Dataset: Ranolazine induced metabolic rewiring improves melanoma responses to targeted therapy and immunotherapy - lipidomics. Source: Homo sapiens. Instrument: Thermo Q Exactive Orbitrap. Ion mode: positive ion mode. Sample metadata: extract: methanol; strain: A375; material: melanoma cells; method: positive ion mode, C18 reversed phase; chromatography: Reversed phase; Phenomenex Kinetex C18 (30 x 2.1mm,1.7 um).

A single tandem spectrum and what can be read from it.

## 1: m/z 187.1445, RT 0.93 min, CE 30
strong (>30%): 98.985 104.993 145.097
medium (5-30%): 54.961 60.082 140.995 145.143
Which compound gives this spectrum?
Composition C9H19N2O2+; not identified further. This ion alone may not settle the call.
Fragment ions: 145.097 C6H13N2O2+ loss of C3H6 | 60.082 C3H10N+ loss of C6H9NO2
